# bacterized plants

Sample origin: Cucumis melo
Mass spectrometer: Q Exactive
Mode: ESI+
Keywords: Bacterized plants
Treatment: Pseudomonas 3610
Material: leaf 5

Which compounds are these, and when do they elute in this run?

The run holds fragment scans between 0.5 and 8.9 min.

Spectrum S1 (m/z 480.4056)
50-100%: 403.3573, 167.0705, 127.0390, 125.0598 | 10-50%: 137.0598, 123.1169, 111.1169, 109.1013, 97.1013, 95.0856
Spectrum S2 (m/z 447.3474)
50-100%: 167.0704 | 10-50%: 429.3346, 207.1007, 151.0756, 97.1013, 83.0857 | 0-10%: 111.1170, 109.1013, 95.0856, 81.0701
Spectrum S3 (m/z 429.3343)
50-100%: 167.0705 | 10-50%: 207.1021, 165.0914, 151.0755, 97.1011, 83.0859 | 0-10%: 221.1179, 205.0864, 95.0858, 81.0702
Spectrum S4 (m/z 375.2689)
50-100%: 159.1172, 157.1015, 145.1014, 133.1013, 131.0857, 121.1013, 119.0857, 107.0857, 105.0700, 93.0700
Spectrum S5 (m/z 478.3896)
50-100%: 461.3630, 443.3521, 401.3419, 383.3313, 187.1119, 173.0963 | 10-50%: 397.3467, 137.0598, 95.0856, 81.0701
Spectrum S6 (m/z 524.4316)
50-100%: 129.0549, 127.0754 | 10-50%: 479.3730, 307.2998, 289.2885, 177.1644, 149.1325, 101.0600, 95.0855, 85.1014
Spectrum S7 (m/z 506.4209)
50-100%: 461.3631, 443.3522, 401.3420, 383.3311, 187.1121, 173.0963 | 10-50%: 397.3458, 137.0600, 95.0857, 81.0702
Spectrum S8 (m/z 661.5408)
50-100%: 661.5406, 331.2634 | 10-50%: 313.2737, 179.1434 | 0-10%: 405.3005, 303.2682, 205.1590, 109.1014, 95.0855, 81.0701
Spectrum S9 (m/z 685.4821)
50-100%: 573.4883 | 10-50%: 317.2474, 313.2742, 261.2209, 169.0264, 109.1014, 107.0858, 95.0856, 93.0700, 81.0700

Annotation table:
S1 (480.4056): The ion is C29H54NO4+. Observed at 6.2 min.
Fragment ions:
- 95.0856 C7H11+
- 97.1013 C7H13+
- 109.1013 C8H13+
- 111.1169 C8H15+
- 123.1169 C9H15+
- 125.0598 C7H9O2+
- 127.0390 C6H7O3+
- 137.0598 C8H9O2+
- 167.0705 C9H11O3+
- 403.3573 C27H47O2+ (loss of C2H7NO2)
S2 (447.3474): Tentative composition C28H47O4+. Observed at 5.8 min.
Fragment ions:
- 81.0701 C6H9+
- 83.0857 C6H11+
- 95.0856 C7H11+
- 97.1013 C7H13+
- 109.1013 C8H13+
- 111.1170 C8H15+
- 151.0756 C9H11O2+
- 167.0704 C9H11O3+
S3 (429.3343): The ion is C26H46NaO3+. This ion alone may not settle the call. Observed at 6.2 min.
Fragment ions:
- 81.0702 C6H9+
- 83.0859 C6H11+
- 95.0858 C7H11+
- 97.1011 C7H13+
- 151.0755 C9H11O2+
- 165.0914 C10H13O2+
- 167.0705 C9H11O3+
S4 (375.2689): Tentative composition C27H35O+. Observed at 5.5 min.
Fragment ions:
- 93.0700 C7H9+
- 105.0700 C8H9+
- 107.0857 C8H11+
- 119.0857 C9H11+
- 121.1013 C9H13+
- 131.0857 C10H11+
- 133.1013 C10H13+
- 145.1014 C11H13+
- 157.1015 C12H13+
- 159.1172 C12H15+
S5 (478.3896): The ion is C29H52NO4+. Observed at 6.0 min.
Fragment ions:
- 81.0701 C6H9+
- 95.0856 C7H11+
- 137.0598 C8H9O2+
- 173.0963 C12H13O+
- 187.1119 C13H15O+
- 383.3313 C27H43O+ (loss of C2H9NO3)
- 397.3467 C28H45O+ (loss of CH7NO3)
- 401.3419 C27H45O2+ (loss of C2H7NO2)
- 443.3521 C29H47O3+ (loss of H2O + NH3)
- 461.3630 C29H49O4+ (loss of NH3)
S6 (524.4316): Tentative composition C31H58NO5+. Observed at 6.1 min.
Fragment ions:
- 85.1014 C6H13+
- 95.0855 C7H11+
- 101.0600 C5H9O2+
- 127.0754 C7H11O2+
- 129.0549 C6H9O3+
- 149.1325 C11H17+
- 177.1644 C13H21+
- 289.2885 C21H37+
- 307.2998 C21H39O+
- 479.3730 C29H51O5+ (loss of C2H7N)
S7 (506.4209): The ion is C31H56NO4+. Observed at 6.0 min.
Fragment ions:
- 81.0702 C6H9+
- 95.0857 C7H11+
- 137.0600 C8H9O2+
- 173.0963 C12H13O+
- 187.1121 C13H15O+
- 397.3458 C28H45O+
- 401.3420 C27H45O2+
- 443.3522 C29H47O3+ (loss of C2H9NO)
- 461.3631 C29H49O4+ (loss of C2H7N)
S8 (661.5408): C41H73O6+ fits the precursor and fragments; [M+H]+ of C41H72O6. Structure not assigned. Observed at 7.0 min.
Fragment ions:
- 81.0701 C6H9+
- 95.0855 C7H11+
- 109.1014 C8H13+
- 179.1434 C12H19O+
- 205.1590 C14H21O+
- 303.2682 C21H35O+
- 313.2737 C19H37O3+
- 331.2634 C22H35O2+
- 405.3005 C25H41O4+
- 661.5406 precursor
S9 (685.4821): C38H70O8P+; most likely C38H69O8P as [M+H]+. No structure assigned. Observed at 5.5 min.
Fragment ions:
- 81.0700 C6H9+
- 93.0700 C7H9+
- 95.0856 C7H11+
- 107.0858 C8H11+
- 109.1014 C8H13+
- 169.0264 C4H10O5P+
- 261.2209 C18H29O+
- 313.2742 C19H37O3+
- 317.2474 C21H33O2+
- 573.4883 C37H65O4+
Possible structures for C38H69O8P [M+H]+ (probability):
- 30% CCC=CCC=CCC=CCCCCCCCC(=O)OC(COC(=O)CCCCCCCCCCCCCCC)COP(=O)(O)OC
- 5% CCC=CCC=CCC=CCCCCCCCC(=O)OCC(COP(=O)(O)OC)OC(=O)CCCCCCCCCCCCCCC (in silico)
- 65% other
